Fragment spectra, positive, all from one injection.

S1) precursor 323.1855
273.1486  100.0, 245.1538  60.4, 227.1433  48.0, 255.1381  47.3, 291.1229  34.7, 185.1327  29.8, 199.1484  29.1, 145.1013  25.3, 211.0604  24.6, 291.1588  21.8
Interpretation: C18H27O5+; most likely C18H26O5 as [M+H]+. No structure assigned. Retention 9.0 min.
Assigned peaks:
- m/z 185.1327 C14H17+ (C4H10O5 lost)
- m/z 199.1484 C15H19+ (C3H8O5 lost)
- m/z 211.0604 C10H11O5+ (C8H16 lost)
- m/z 227.1433 C16H19O+ (C2H8O4 lost)
- m/z 245.1538 C16H21O2+ (C2H6O3 lost)
- m/z 255.1381 C17H19O2+ (CH8O3 lost)
- m/z 273.1486 C17H21O3+ (CH6O2 lost)
- m/z 291.1588 C17H23O4+ (CH4O lost)

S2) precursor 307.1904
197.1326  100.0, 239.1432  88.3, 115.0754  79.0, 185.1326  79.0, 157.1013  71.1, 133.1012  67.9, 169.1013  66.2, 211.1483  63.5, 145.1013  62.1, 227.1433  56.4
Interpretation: Composition C18H27O4+; not identified further. Retention 9.0 min.
Assigned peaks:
- m/z 115.0754 C6H11O2+ (C12H16O2 lost)
- m/z 133.1012 C10H13+ (C8H14O4 lost)
- m/z 157.1013 C12H13+ (C6H14O4 lost)
- m/z 185.1326 C14H17+ (C4H10O4 lost)
- m/z 197.1326 C15H17+ (C3H10O4 lost)
- m/z 211.1483 C16H19+ (C2H8O4 lost)
- m/z 227.1433 C16H19O+ (C2H8O3 lost)
- m/z 239.1432 C17H19O+ (CH8O3 lost)

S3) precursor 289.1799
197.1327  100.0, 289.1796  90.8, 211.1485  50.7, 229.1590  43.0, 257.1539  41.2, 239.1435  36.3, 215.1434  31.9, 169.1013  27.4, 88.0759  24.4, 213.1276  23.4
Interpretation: Composition C18H25O3+; not identified further. Retention 9.1 min.
Assigned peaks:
- m/z 169.1013 C13H13+ (C5H12O3 lost)
- m/z 197.1327 C15H17+ (C3H8O3 lost)
- m/z 211.1485 C16H19+ (C2H6O3 lost)
- m/z 213.1276 C15H17O+ (C3H8O2 lost)
- m/z 215.1434 C15H19O+ (C3H6O2 lost)
- m/z 229.1590 C16H21O+ (C2H4O2 lost)
- m/z 239.1435 C17H19O+ (CH6O2 lost)
- m/z 257.1539 C17H21O2+ (CH4O lost)
- m/z 289.1796 C18H25O3+ precursor

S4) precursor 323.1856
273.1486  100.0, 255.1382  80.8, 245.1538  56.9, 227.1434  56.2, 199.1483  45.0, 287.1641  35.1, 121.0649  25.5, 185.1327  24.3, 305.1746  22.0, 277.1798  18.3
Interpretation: C18H27O5+; most likely C18H26O5 as [M+H]+. No structure assigned. Retention 9.1 min.
Assigned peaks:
- m/z 121.0649 C8H9O+
- m/z 185.1327 C14H17+ (C4H10O5 lost)
- m/z 199.1483 C15H19+ (C3H8O5 lost)
- m/z 227.1434 C16H19O+ (C2H8O4 lost)
- m/z 245.1538 C16H21O2+ (C2H6O3 lost)
- m/z 255.1382 C17H19O2+ (CH8O3 lost)
- m/z 273.1486 C17H21O3+ (CH6O2 lost)
- m/z 277.1798 C17H25O3+ (CH2O2 lost)
- m/z 287.1641 C18H23O3+ (2 H2O lost)
- m/z 305.1746 C18H25O4+ (H2O lost)

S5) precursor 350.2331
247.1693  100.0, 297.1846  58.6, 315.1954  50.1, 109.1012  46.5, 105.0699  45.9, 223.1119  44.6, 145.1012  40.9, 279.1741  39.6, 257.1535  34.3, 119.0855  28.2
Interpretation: C20H32NO4+; most likely C20H28O4 as [M+NH4]+. No structure assigned. Retention 9.2 min.
Assigned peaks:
- m/z 105.0699 C8H9+
- m/z 109.1012 C8H13+
- m/z 119.0855 C9H11+
- m/z 247.1693 C16H23O2+ (C4H9NO2 lost)
- m/z 257.1535 C17H21O2+ (C3H11NO2 lost)
- m/z 279.1741 C20H23O+ (H9NO3 lost)
- m/z 297.1846 C20H25O2+ (2 H2O + NH3 lost)
- m/z 315.1954 C20H27O3+ (H2O + NH3 lost)

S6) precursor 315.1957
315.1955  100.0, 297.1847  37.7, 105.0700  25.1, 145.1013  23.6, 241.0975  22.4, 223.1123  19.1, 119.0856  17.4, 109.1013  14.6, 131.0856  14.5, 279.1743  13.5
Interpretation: Composition C20H27O3+; not identified further. Retention 9.2 min.
Assigned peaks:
- m/z 105.0700 C8H9+
- m/z 109.1013 C8H13+
- m/z 119.0856 C9H11+ (C11H16O3 lost)
- m/z 279.1743 C20H23O+ (2 H2O lost)
- m/z 297.1847 C20H25O2+ (H2O lost)
- m/z 315.1955 C20H27O3+ precursor

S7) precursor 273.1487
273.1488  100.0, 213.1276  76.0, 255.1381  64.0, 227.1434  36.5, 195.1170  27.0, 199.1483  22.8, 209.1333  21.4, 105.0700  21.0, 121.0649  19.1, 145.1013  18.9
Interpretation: Level 3: related to the [M+H-2H2O]+ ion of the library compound, C=C1C(=O)OC2C1CCC(C)C(CCC(=O)O)C2(C)O, with +C2H2 (+26.0157 Da). Ion formula C17H21O3+. The formula is firmer than the structure. Possibly an in-source product of S4. Retention 9.2 min.
Assigned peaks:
- m/z 105.0700 C8H9+ (C9H12O3 lost)
- m/z 121.0649 C8H9O+ (C9H12O2 lost)
- m/z 195.1170 C15H15+ (C2H6O3 lost)
- m/z 199.1483 C15H19+ (C2H2O3 lost)
- m/z 209.1333 C16H17+ (CH2O2 + H2O lost)
- m/z 213.1276 C15H17O+ (C2H4O2 lost)
- m/z 227.1434 C16H19O+ (CH2O2 lost)
- m/z 255.1381 C17H19O2+ (H2O lost)
- m/z 273.1488 C17H21O3+ precursor

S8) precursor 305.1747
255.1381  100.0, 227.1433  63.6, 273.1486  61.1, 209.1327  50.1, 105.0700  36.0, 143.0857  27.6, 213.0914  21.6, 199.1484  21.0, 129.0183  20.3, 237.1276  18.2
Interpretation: Composition C18H25O4+; not identified further. Retention 9.2 min.
Assigned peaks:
- m/z 105.0700 C8H9+
- m/z 129.0183 C5H5O4+ (C13H20 lost)
- m/z 143.0857 C11H11+ (C7H14O4 lost)
- m/z 199.1484 C15H19+ (C3H6O4 lost)
- m/z 209.1327 C16H17+ (C2H8O4 lost)
- m/z 227.1433 C16H19O+ (C2H6O3 lost)
- m/z 237.1276 C17H17O+ (CH8O3 lost)
- m/z 255.1381 C17H19O2+ (CH6O2 lost)
- m/z 273.1486 C17H21O3+ (CH4O lost)

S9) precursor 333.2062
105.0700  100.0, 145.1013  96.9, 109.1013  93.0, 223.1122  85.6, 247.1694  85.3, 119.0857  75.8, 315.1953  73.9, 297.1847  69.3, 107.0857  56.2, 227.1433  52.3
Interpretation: Composition C20H29O4+; not identified further. Retention 9.2 min.
Assigned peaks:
- m/z 105.0700 C8H9+
- m/z 107.0857 C8H11+
- m/z 109.1013 C8H13+
- m/z 119.0857 C9H11+
- m/z 227.1433 C16H19O+ (C4H10O3 lost)
- m/z 247.1694 C16H23O2+ (C4H6O2 lost)
- m/z 297.1847 C20H25O2+ (2 H2O lost)
- m/z 315.1953 C20H27O3+ (H2O lost)

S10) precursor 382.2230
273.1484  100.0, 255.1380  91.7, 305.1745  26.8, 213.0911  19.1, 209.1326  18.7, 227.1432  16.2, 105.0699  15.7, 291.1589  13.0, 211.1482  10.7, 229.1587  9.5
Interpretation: C20H32NO6+; most likely C20H28O6 as [M+NH4]+. No structure assigned. Retention 9.2 min.
Assigned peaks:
- m/z 105.0699 C8H9+
- m/z 209.1326 C16H17+ (C4H15NO6 lost)
- m/z 229.1587 C16H21O+ (C4H11NO5 lost)
- m/z 255.1380 C17H19O2+ (C3H13NO4 lost)
- m/z 273.1484 C17H21O3+ (C3H11NO3 lost)
- m/z 291.1589 C17H23O4+ (C3H9NO2 lost)
- m/z 305.1745 C18H25O4+ (C2H7NO2 lost)

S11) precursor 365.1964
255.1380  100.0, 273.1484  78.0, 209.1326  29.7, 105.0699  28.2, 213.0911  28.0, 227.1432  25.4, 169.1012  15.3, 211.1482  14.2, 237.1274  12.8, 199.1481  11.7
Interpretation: C20H29O6+; most likely C20H28O6 as [M+H]+. No structure assigned. Retention 9.2 min.
Assigned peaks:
- m/z 105.0699 C8H9+
- m/z 169.1012 C13H13+ (C7H16O6 lost)
- m/z 199.1481 C15H19+ (C5H10O6 lost)
- m/z 211.1482 C16H19+ (C4H10O6 lost)
- m/z 227.1432 C16H19O+ (C4H10O5 lost)
- m/z 237.1274 C17H17O+ (C3H12O5 lost)
- m/z 255.1380 C17H19O2+ (C3H10O4 lost)
- m/z 273.1484 C17H21O3+ (C3H8O3 lost)

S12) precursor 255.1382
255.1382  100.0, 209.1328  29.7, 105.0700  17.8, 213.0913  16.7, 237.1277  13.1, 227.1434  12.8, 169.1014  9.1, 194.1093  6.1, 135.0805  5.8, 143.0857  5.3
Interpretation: Composition C17H19O2+; not identified further. May be an in-source fragment of S7. Retention 9.2 min.
Assigned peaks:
- m/z 105.0700 C8H9+ (C9H10O2 lost)
- m/z 135.0805 C9H11O+ (C8H8O lost)
- m/z 143.0857 C11H11+ (C6H8O2 lost)
- m/z 169.1014 C13H13+ (C4H6O2 lost)
- m/z 194.1093 C15H14+•
- m/z 209.1328 C16H17+ (CH2O2 lost)
- m/z 213.0913 C14H13O2+ (C3H6 lost)
- m/z 227.1434 C16H19O+ (CO lost)
- m/z 237.1277 C17H17O+ (H2O lost)
- m/z 255.1382 C17H19O2+ precursor

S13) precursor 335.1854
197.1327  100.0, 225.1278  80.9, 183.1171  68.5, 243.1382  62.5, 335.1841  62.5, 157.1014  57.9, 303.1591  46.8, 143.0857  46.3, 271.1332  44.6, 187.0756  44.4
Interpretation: Composition C19H27O5+; not identified further. Retention 9.2 min.
Assigned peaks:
- m/z 143.0857 C11H11+ (C8H16O5 lost)
- m/z 157.1014 C12H13+ (C7H14O5 lost)
- m/z 183.1171 C14H15+ (C5H12O5 lost)
- m/z 187.0756 C12H11O2+ (C7H16O3 lost)
- m/z 197.1327 C15H17+ (C4H10O5 lost)
- m/z 225.1278 C16H17O+ (C3H10O4 lost)
- m/z 243.1382 C16H19O2+ (C3H8O3 lost)
- m/z 271.1332 C17H19O3+ (C2H8O2 lost)
- m/z 303.1591 C18H23O4+ (CH4O lost)
- m/z 335.1841 C19H27O5+ precursor

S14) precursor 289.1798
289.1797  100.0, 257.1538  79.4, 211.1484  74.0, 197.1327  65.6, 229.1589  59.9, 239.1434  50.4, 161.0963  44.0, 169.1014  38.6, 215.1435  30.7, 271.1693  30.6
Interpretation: Composition C18H25O3+; not identified further. Retention 9.2 min.
Assigned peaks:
- m/z 161.0963 C11H13O+ (C7H12O2 lost)
- m/z 169.1014 C13H13+ (C5H12O3 lost)
- m/z 197.1327 C15H17+ (C3H8O3 lost)
- m/z 211.1484 C16H19+ (C2H6O3 lost)
- m/z 215.1435 C15H19O+ (C3H6O2 lost)
- m/z 229.1589 C16H21O+ (C2H4O2 lost)
- m/z 239.1434 C17H19O+ (CH6O2 lost)
- m/z 257.1538 C17H21O2+ (CH4O lost)
- m/z 271.1693 C18H23O2+ (H2O lost)
- m/z 289.1797 C18H25O3+ precursor

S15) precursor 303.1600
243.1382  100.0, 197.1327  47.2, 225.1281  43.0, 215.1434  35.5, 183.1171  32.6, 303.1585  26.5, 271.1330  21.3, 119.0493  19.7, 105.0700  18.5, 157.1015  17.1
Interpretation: Composition C18H23O4+; not identified further. Retention 9.2 min.
Assigned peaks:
- m/z 105.0700 C8H9+ (C10H14O4 lost)
- m/z 119.0493 C8H7O+ (C10H16O3 lost)
- m/z 157.1015 C12H13+ (C6H10O4 lost)
- m/z 183.1171 C14H15+ (C4H8O4 lost)
- m/z 197.1327 C15H17+ (C3H6O4 lost)
- m/z 215.1434 C15H19O+ (C3H4O3 lost)
- m/z 225.1281 C16H17O+ (C2H6O3 lost)
- m/z 243.1382 C16H19O2+ (C2H4O2 lost)
- m/z 271.1330 C17H19O3+ (CH4O lost)
- m/z 303.1585 C18H23O4+ precursor

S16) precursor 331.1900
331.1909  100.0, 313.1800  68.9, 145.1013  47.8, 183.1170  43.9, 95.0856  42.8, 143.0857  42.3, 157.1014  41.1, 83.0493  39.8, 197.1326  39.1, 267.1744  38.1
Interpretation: Best ion formula, uncertain: C20H27O4+. Retention 9.2 min.
Assigned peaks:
- m/z 83.0493 C5H7O+
- m/z 95.0856 C7H11+
- m/z 143.0857 C11H11+ (C9H16O4 lost)
- m/z 157.1014 C12H13+ (C8H14O4 lost)
- m/z 183.1170 C14H15+ (C6H12O4 lost)
- m/z 197.1326 C15H17+ (C5H10O4 lost)
- m/z 267.1744 C19H23O+ (CH2O2 + H2O lost)
- m/z 313.1800 C20H25O3+ (H2O lost)
- m/z 331.1909 C20H27O4+ precursor

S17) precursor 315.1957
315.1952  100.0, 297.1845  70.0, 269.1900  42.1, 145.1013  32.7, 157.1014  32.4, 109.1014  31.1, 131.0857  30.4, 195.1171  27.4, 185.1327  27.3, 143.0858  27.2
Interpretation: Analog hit: 3,8,12,16-tetramethyl-7,18-dioxatricyclo[13.3.0.06,8]octadeca-2,11,15-trien-17-one | CC1=CCCC2(C)OC2CCC(C)=CC2OC(=O)C(C)=C2CC1 | [M+H]+ | delta -2.0157 | -H2. Formula C20H26O3, [M+H]+. The scaffold is a hypothesis. Retention 9.3 min.
Assigned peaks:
- m/z 109.1014 C8H13+
- m/z 143.0858 C11H11+ (C9H16O3 lost)
- m/z 157.1014 C12H13+ (C8H14O3 lost)
- m/z 185.1327 C14H17+ (C6H10O3 lost)
- m/z 195.1171 C15H15+ (C5H12O3 lost)
- m/z 269.1900 C19H25O+ (CH2O2 lost)
- m/z 297.1845 C20H25O2+ (H2O lost)
- m/z 315.1952 C20H27O3+ precursor

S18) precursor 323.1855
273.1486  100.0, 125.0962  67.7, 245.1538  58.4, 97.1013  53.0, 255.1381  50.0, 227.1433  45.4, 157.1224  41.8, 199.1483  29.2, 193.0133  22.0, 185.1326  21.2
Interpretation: C18H27O5+; most likely C18H26O5 as [M+H]+. No structure assigned. Retention 9.3 min.
Assigned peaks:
- m/z 97.1013 C7H13+
- m/z 125.0962 C8H13O+ (C10H14O4 lost)
- m/z 157.1224 C9H17O2+ (C9H10O3 lost)
- m/z 185.1326 C14H17+ (C4H10O5 lost)
- m/z 199.1483 C15H19+ (C3H8O5 lost)
- m/z 227.1433 C16H19O+ (C2H8O4 lost)
- m/z 245.1538 C16H21O2+ (C2H6O3 lost)
- m/z 255.1381 C17H19O2+ (CH8O3 lost)
- m/z 273.1486 C17H21O3+ (CH6O2 lost)

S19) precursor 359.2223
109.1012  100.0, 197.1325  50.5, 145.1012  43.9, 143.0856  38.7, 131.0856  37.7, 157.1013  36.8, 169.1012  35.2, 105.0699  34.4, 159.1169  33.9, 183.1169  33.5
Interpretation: Level 3: related to the [M+H-H2O]+ ion of 7-hydroxy-1,4a-dimethyl-9-oxo-7-propan-2-yl-2,3,4,4b,5,6,10,10a-octahydrophenanthrene-1-carboxylic acid, CC(C)C1(O)C=C2C(=O)CC3C(C)(C(=O)O)CCCC3(C)C2CC1, with +C2H2O (+42.0106 Da). That gives C22H31O4+. Suggests an acetyl group added. The formula is firmer than the structure. Retention 9.3 min.
Assigned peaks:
- m/z 105.0699 C8H9+
- m/z 109.1012 C8H13+
- m/z 143.0856 C11H11+
- m/z 157.1013 C12H13+
- m/z 159.1169 C12H15+
- m/z 169.1012 C13H13+ (C9H18O4 lost)
- m/z 183.1169 C14H15+ (C8H16O4 lost)
- m/z 197.1325 C15H17+ (C7H14O4 lost)

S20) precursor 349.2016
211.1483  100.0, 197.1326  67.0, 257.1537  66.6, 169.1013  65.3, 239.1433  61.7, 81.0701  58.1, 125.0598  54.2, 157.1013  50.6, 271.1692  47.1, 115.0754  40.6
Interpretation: Composition C20H29O5+; not identified further. Retention 9.3 min.
Assigned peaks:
- m/z 81.0701 C6H9+
- m/z 115.0754 C6H11O2+
- m/z 125.0598 C7H9O2+
- m/z 157.1013 C12H13+ (C8H16O5 lost)
- m/z 169.1013 C13H13+ (C7H16O5 lost)
- m/z 197.1326 C15H17+ (C5H12O5 lost)
- m/z 211.1483 C16H19+ (C4H10O5 lost)
- m/z 239.1433 C17H19O+ (C3H10O4 lost)
- m/z 257.1537 C17H21O2+ (C3H8O3 lost)
- m/z 271.1692 C18H23O2+ (C2H6O3 lost)

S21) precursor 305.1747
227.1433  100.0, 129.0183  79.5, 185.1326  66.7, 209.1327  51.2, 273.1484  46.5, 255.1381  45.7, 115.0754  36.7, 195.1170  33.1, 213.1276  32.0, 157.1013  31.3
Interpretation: Composition C18H25O4+; not identified further. Retention 9.3 min.
Assigned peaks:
- m/z 115.0754 C6H11O2+ (C12H14O2 lost)
- m/z 129.0183 C5H5O4+ (C13H20 lost)
- m/z 157.1013 C12H13+ (C6H12O4 lost)
- m/z 185.1326 C14H17+ (C4H8O4 lost)
- m/z 195.1170 C15H15+ (C3H10O4 lost)
- m/z 209.1327 C16H17+ (C2H8O4 lost)
- m/z 213.1276 C15H17O+ (C3H8O3 lost)
- m/z 227.1433 C16H19O+ (C2H6O3 lost)
- m/z 255.1381 C17H19O2+ (CH6O2 lost)
- m/z 273.1484 C17H21O3+ (CH4O lost)

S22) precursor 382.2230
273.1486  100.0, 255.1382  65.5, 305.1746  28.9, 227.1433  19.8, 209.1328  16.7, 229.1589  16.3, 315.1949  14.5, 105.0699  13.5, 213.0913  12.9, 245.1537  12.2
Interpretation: C20H32NO6+; most likely C20H28O6 as [M+NH4]+. No structure assigned. Retention 9.3 min.
Assigned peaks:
- m/z 105.0699 C8H9+
- m/z 209.1328 C16H17+ (C4H15NO6 lost)
- m/z 229.1589 C16H21O+ (C4H11NO5 lost)
- m/z 245.1537 C16H21O2+ (C4H11NO4 lost)
- m/z 255.1382 C17H19O2+ (C3H13NO4 lost)
- m/z 273.1486 C17H21O3+ (C3H11NO3 lost)
- m/z 305.1746 C18H25O4+ (C2H7NO2 lost)

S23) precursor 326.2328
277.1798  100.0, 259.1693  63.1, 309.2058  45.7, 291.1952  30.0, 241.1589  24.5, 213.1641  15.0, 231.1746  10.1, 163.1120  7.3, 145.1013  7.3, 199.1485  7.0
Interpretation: C18H32NO4+; most likely C18H28O4 as [M+NH4]+. No structure assigned. Retention 9.3 min.
Assigned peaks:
- m/z 163.1120 C11H15O+ (C7H17NO3 lost)
- m/z 199.1485 C15H19+ (C3H13NO4 lost)
- m/z 213.1641 C16H21+ (C2H11NO4 lost)
- m/z 231.1746 C16H23O+ (C2H9NO3 lost)
- m/z 241.1589 C17H21O+ (CH11NO3 lost)
- m/z 259.1693 C17H23O2+ (CH9NO2 lost)
- m/z 277.1798 C17H25O3+ (CH7NO lost)
- m/z 291.1952 C18H27O3+ (H2O + NH3 lost)
- m/z 309.2058 C18H29O4+ (NH3 lost)

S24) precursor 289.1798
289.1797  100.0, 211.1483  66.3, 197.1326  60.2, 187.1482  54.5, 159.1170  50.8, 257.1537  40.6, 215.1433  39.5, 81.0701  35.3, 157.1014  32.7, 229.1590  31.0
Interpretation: Composition C18H25O3+; not identified further. Retention 9.3 min.
Assigned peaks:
- m/z 81.0701 C6H9+
- m/z 157.1014 C12H13+ (C6H12O3 lost)
- m/z 159.1170 C12H15+ (C6H10O3 lost)
- m/z 187.1482 C14H19+ (C4H6O3 lost)
- m/z 197.1326 C15H17+ (C3H8O3 lost)
- m/z 211.1483 C16H19+ (C2H6O3 lost)
- m/z 215.1433 C15H19O+ (C3H6O2 lost)
- m/z 229.1590 C16H21O+ (C2H4O2 lost)
- m/z 257.1537 C17H21O2+ (CH4O lost)
- m/z 289.1797 C18H25O3+ precursor

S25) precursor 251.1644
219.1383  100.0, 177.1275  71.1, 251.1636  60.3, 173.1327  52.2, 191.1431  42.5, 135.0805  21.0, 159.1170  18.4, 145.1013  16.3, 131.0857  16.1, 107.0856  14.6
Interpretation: Composition C15H23O3+; not identified further. Retention 9.3 min.
Assigned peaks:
- m/z 107.0856 C8H11+ (C7H12O3 lost)
- m/z 135.0805 C9H11O+ (C6H12O2 lost)
- m/z 159.1170 C12H15+ (C3H8O3 lost)
- m/z 173.1327 C13H17+ (C2H6O3 lost)
- m/z 177.1275 C12H17O+ (C3H6O2 lost)
- m/z 191.1431 C13H19O+ (C2H4O2 lost)
- m/z 219.1383 C14H19O2+ (CH4O lost)
- m/z 251.1636 C15H23O3+ precursor

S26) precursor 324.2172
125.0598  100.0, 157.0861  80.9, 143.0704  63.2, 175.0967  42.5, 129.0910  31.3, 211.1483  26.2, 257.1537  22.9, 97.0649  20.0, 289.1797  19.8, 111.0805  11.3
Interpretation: Composition C18H30NO4+; not identified further. Retention 9.4 min.
Assigned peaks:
- m/z 97.0649 C6H9O+
- m/z 111.0805 C7H11O+
- m/z 125.0598 C7H9O2+ (C11H21NO2 lost)
- m/z 129.0910 C7H13O2+ (C11H17NO2 lost)
- m/z 143.0704 C7H11O3+ (C11H19NO lost)
- m/z 157.0861 C8H13O3+ (C10H17NO lost)
- m/z 175.0967 C8H15O4+ (C10H15N lost)
- m/z 211.1483 C16H19+ (C2H11NO4 lost)
- m/z 257.1537 C17H21O2+ (CH9NO2 lost)
- m/z 289.1797 C18H25O3+ (H2O + NH3 lost)

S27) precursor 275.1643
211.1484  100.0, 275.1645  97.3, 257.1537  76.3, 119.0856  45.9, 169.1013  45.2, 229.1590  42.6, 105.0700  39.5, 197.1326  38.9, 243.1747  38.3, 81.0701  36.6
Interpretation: Composition C17H23O3+; not identified further. Retention 9.4 min.
Assigned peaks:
- m/z 81.0701 C6H9+ (C11H14O3 lost)
- m/z 105.0700 C8H9+ (C9H14O3 lost)
- m/z 119.0856 C9H11+ (C8H12O3 lost)
- m/z 169.1013 C13H13+ (C4H10O3 lost)
- m/z 197.1326 C15H17+ (C2H6O3 lost)
- m/z 211.1484 C16H19+ (CH2O2 + H2O lost)
- m/z 229.1590 C16H21O+ (CH2O2 lost)
- m/z 257.1537 C17H21O2+ (H2O lost)
- m/z 275.1645 C17H23O3+ precursor

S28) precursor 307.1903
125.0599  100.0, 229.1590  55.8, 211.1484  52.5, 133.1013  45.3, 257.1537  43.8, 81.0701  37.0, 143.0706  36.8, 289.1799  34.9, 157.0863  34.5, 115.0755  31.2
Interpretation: Composition C18H27O4+; not identified further. Retention 9.4 min.
Assigned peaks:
- m/z 81.0701 C6H9+
- m/z 115.0755 C6H11O2+ (C12H16O2 lost)
- m/z 125.0599 C7H9O2+ (C11H18O2 lost)
- m/z 133.1013 C10H13+ (C8H14O4 lost)
- m/z 143.0706 C7H11O3+ (C11H16O lost)
- m/z 157.0863 C8H13O3+ (C10H14O lost)
- m/z 211.1484 C16H19+ (C2H8O4 lost)
- m/z 229.1590 C16H21O+ (C2H6O3 lost)
- m/z 257.1537 C17H21O2+ (CH6O2 lost)
- m/z 289.1799 C18H25O3+ (H2O lost)

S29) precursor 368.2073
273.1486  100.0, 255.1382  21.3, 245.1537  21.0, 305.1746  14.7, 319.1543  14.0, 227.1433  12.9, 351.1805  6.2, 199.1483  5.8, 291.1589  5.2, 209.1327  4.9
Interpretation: C19H30NO6+; most likely C19H26O6 as [M+NH4]+. No structure assigned. Retention 9.4 min.
Assigned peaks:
- m/z 199.1483 C15H19+ (C4H11NO6 lost)
- m/z 209.1327 C16H17+ (C3H13NO6 lost)
- m/z 227.1433 C16H19O+ (C3H11NO5 lost)
- m/z 245.1537 C16H21O2+ (C3H9NO4 lost)
- m/z 255.1382 C17H19O2+ (C2H11NO4 lost)
- m/z 273.1486 C17H21O3+ (C2H9NO3 lost)
- m/z 291.1589 C17H23O4+ (C2H7NO2 lost)
- m/z 305.1746 C18H25O4+ (CH5NO2 lost)
- m/z 319.1543 C18H23O5+ (CH7NO lost)
- m/z 351.1805 C19H27O6+ (NH3 lost)

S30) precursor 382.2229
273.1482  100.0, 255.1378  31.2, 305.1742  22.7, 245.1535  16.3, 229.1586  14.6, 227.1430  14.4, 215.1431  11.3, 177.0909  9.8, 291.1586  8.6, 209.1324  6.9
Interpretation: C20H32NO6+; most likely C20H28O6 as [M+NH4]+. No structure assigned. Retention 9.4 min.
Assigned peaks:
- m/z 177.0909 C11H13O2+
- m/z 209.1324 C16H17+ (C4H15NO6 lost)
- m/z 215.1431 C15H19O+ (C5H13NO5 lost)
- m/z 229.1586 C16H21O+ (C4H11NO5 lost)
- m/z 245.1535 C16H21O2+ (C4H11NO4 lost)
- m/z 255.1378 C17H19O2+ (C3H13NO4 lost)
- m/z 273.1482 C17H21O3+ (C3H11NO3 lost)
- m/z 291.1586 C17H23O4+ (C3H9NO2 lost)
- m/z 305.1742 C18H25O4+ (C2H7NO2 lost)

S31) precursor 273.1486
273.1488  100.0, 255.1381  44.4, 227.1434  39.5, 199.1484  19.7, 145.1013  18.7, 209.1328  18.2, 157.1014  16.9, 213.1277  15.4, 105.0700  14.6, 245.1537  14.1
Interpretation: Level 3: related to the [M+H-2H2O]+ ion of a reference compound, C=C1C(=O)OC2C1CCC(C)C(CCC(=O)O)C2(C)O, with +C2H2 (+26.0157 Da). That gives C17H21O3+. The formula is firmer than the structure. May be an in-source fragment of S29. Retention 9.4 min.
Assigned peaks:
- m/z 105.0700 C8H9+ (C9H12O3 lost)
- m/z 157.1014 C12H13+ (C5H8O3 lost)
- m/z 199.1484 C15H19+ (C2H2O3 lost)
- m/z 209.1328 C16H17+ (CH2O2 + H2O lost)
- m/z 213.1277 C15H17O+ (C2H4O2 lost)
- m/z 227.1434 C16H19O+ (CH2O2 lost)
- m/z 245.1537 C16H21O2+ (CO lost)
- m/z 255.1381 C17H19O2+ (H2O lost)
- m/z 273.1488 C17H21O3+ precursor

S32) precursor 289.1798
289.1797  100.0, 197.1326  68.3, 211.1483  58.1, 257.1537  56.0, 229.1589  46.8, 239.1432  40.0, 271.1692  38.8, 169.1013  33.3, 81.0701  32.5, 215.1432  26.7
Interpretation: Composition C18H25O3+; not identified further. Retention 9.4 min.
Assigned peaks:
- m/z 81.0701 C6H9+
- m/z 169.1013 C13H13+ (C5H12O3 lost)
- m/z 197.1326 C15H17+ (C3H8O3 lost)
- m/z 211.1483 C16H19+ (C2H6O3 lost)
- m/z 215.1432 C15H19O+ (C3H6O2 lost)
- m/z 229.1589 C16H21O+ (C2H4O2 lost)
- m/z 239.1432 C17H19O+ (CH6O2 lost)
- m/z 257.1537 C17H21O2+ (CH4O lost)
- m/z 271.1692 C18H23O2+ (H2O lost)
- m/z 289.1797 C18H25O3+ precursor

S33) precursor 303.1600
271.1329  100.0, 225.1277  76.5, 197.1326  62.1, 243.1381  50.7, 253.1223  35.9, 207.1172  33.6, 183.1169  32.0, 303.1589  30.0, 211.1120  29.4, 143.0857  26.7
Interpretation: Composition C18H23O4+; not identified further. Retention 9.5 min.
Assigned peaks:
- m/z 143.0857 C11H11+ (C7H12O4 lost)
- m/z 183.1169 C14H15+ (C4H8O4 lost)
- m/z 197.1326 C15H17+ (C3H6O4 lost)
- m/z 207.1172 C16H15+ (C2H8O4 lost)
- m/z 211.1120 C15H15O+ (C3H8O3 lost)
- m/z 225.1277 C16H17O+ (C2H6O3 lost)
- m/z 243.1381 C16H19O2+ (C2H4O2 lost)
- m/z 253.1223 C17H17O2+ (CH6O2 lost)
- m/z 271.1329 C17H19O3+ (CH4O lost)
- m/z 303.1589 C18H23O4+ precursor

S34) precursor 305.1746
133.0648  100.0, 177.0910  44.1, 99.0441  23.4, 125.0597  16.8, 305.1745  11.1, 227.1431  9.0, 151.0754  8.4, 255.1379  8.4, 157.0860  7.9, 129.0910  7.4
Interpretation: Composition C18H25O4+; not identified further. Retention 9.5 min.
Assigned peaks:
- m/z 99.0441 C5H7O2+
- m/z 125.0597 C7H9O2+ (C11H16O2 lost)
- m/z 129.0910 C7H13O2+ (C11H12O2 lost)
- m/z 133.0648 C9H9O+ (C9H16O3 lost)
- m/z 151.0754 C9H11O2+ (C9H14O2 lost)
- m/z 157.0860 C8H13O3+ (C10H12O lost)
- m/z 177.0910 C11H13O2+ (C7H12O2 lost)
- m/z 227.1431 C16H19O+ (C2H6O3 lost)
- m/z 255.1379 C17H19O2+ (CH6O2 lost)
- m/z 305.1745 C18H25O4+ precursor

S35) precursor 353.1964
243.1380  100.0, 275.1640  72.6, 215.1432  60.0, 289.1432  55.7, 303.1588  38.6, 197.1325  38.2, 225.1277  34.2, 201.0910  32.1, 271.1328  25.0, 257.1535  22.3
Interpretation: Composition C19H29O6+; not identified further. Retention 9.5 min.
Assigned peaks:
- m/z 215.1432 C15H19O+ (C4H10O5 lost)
- m/z 225.1277 C16H17O+ (C3H12O5 lost)
- m/z 243.1380 C16H19O2+ (C3H10O4 lost)
- m/z 257.1535 C17H21O2+ (C2H8O4 lost)
- m/z 271.1328 C17H19O3+ (C2H10O3 lost)
- m/z 275.1640 C17H23O3+ (C2H6O3 lost)
- m/z 289.1432 C17H21O4+ (C2H8O2 lost)
- m/z 303.1588 C18H23O4+ (CH6O2 lost)

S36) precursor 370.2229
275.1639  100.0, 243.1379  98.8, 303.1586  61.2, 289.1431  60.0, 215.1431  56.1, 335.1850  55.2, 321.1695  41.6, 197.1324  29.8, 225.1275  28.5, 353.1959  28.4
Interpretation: C19H32NO6+; most likely C19H28O6 as [M+NH4]+. No structure assigned. Retention 9.5 min.
Assigned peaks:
- m/z 197.1324 C15H17+ (C4H15NO6 lost)
- m/z 225.1275 C16H17O+ (C3H15NO5 lost)
- m/z 243.1379 C16H19O2+ (C3H13NO4 lost)
- m/z 275.1639 C17H23O3+ (C2H9NO3 lost)
- m/z 289.1431 C17H21O4+ (C2H11NO2 lost)
- m/z 303.1586 C18H23O4+ (CH9NO2 lost)
- m/z 321.1695 C18H25O5+ (CH7NO lost)
- m/z 335.1850 C19H27O5+ (H2O + NH3 lost)
- m/z 353.1959 C19H29O6+ (NH3 lost)

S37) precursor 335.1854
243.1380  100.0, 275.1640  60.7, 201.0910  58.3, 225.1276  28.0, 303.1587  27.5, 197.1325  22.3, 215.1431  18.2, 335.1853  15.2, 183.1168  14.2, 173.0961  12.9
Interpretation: Composition C19H27O5+; not identified further. Retention 9.5 min.
Assigned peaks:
- m/z 173.0961 C12H13O+ (C7H14O4 lost)
- m/z 183.1168 C14H15+ (C5H12O5 lost)
- m/z 197.1325 C15H17+ (C4H10O5 lost)
- m/z 201.0910 C13H13O2+ (C6H14O3 lost)
- m/z 215.1431 C15H19O+ (C4H8O4 lost)
- m/z 225.1276 C16H17O+ (C3H10O4 lost)
- m/z 243.1380 C16H19O2+ (C3H8O3 lost)
- m/z 275.1640 C17H23O3+ (C2H4O2 lost)
- m/z 303.1587 C18H23O4+ (CH4O lost)
- m/z 335.1853 C19H27O5+ precursor

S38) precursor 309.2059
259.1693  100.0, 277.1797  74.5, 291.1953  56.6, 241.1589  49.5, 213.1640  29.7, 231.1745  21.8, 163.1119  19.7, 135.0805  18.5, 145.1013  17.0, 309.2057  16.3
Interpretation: Composition C18H29O4+; not identified further. Retention 9.5 min.
Assigned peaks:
- m/z 135.0805 C9H11O+ (C9H18O3 lost)
- m/z 163.1119 C11H15O+ (C7H14O3 lost)
- m/z 213.1640 C16H21+ (C2H8O4 lost)
- m/z 231.1745 C16H23O+ (C2H6O3 lost)
- m/z 241.1589 C17H21O+ (CH8O3 lost)
- m/z 259.1693 C17H23O2+ (CH6O2 lost)
- m/z 277.1797 C17H25O3+ (CH4O lost)
- m/z 291.1953 C18H27O3+ (H2O lost)
- m/z 309.2057 C18H29O4+ precursor

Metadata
Source given for the study: environmental samples
Instrument: Q Exactive
Preparation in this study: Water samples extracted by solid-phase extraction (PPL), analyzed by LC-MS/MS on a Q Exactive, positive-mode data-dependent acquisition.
This injection: extract: solid-phase extraction (PPL); setting: coral reef, Moorea; material: reef seawater dissolved organic matter (PPL extract)
Title: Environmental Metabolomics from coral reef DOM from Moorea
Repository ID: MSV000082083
